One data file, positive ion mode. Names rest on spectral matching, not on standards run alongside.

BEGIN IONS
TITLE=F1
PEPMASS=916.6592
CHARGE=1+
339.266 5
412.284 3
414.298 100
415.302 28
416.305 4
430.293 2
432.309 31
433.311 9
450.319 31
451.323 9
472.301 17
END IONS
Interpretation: Composition C52H90N3O10+; not identified further. This ion alone may not settle the call. RT 5.2 min.

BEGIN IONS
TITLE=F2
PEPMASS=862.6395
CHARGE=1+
337.251 7 C24H33O+
369.277 96 C25H37O2+
370.281 27
371.282 3
387.287 100 C25H39O3+
388.291 26
389.296 4
405.299 14 C25H41O4+
406.301 3
423.308 4
440.335 15 C25H46NO5+
441.338 5
445.291 3
472.304 2
END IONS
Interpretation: Composition C50H88NO10+; not identified further. This ion alone may not settle the call. RT 5.7 min.

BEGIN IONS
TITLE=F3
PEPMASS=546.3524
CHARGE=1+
104.107 51 C5H14NO+
140.070 16
146.982 31 C2H5NaO4P+
176.993 7 C3H7NaO5P+
184.074 48
195.004 11
207.998 17
341.303 60 C21H41O3+
342.305 8
443.253 12 C21H41NaO6P+
461.260 28
487.279 100 C23H45NaO7P+ (C3H9N lost)
488.283 31
489.296 7
END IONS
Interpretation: Level 3: C26H54NO7P | [M+Na]+ | LPC 18:0 or isomer. The spectrum gives chain length, not branching or attachment site. RT 6.6 min.

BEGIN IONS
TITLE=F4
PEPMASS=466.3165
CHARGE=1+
158.082 30 C7H12NO3+
199.149 30 C15H19+
209.134 44
213.162 30 C16H21+
227.142 46 C16H19O+
227.173 24
229.158 25 C16H21O+
294.314 96
312.323 23
319.239 50
337.253 100 C24H33O+
338.254 19
412.283 92 C26H38NO3+ (3 H2O lost)
413.286 28
END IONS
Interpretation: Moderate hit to glycocholic acid, CC(CCC(=O)NCC(=O)O)C1CCC2C3C(O)CC4CC(O)CCC4(C)C3CC(O)C12C; C26H43NO6 as [M+H]+. The formula is firmer than the structure. Alternative with the same formula: glycohyocholic acid (CC(CCC(=O)NCC(=O)O)C1CCC2C3C(O)C(O)C4CC(O)CCC4(C)C3CCC12C). RT 6.7 min.

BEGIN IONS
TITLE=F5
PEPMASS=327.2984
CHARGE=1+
97.101 3
109.102 2
126.092 3
154.124 2
168.135 2
240.193 2
240.268 100 C16H34N+ (C3H5NO2 lost)
241.272 19
266.260 7
267.282 2
283.268 6
309.290 8 C19H37N2O+ (H2O lost)
327.300 45 C19H39N2O2+ precursor
END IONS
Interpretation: Composition C19H39N2O2+; not identified further. RT 6.9 min.

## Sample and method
Source given for the study: animalia
Mass spectrometer: maXis
Preparation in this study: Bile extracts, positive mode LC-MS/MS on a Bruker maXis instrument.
Method: positive mode LC-MS/MS, maXis
Material: bile
Title: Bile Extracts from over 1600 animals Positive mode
Keywords: Bile Acids, Animals, Bile Salts
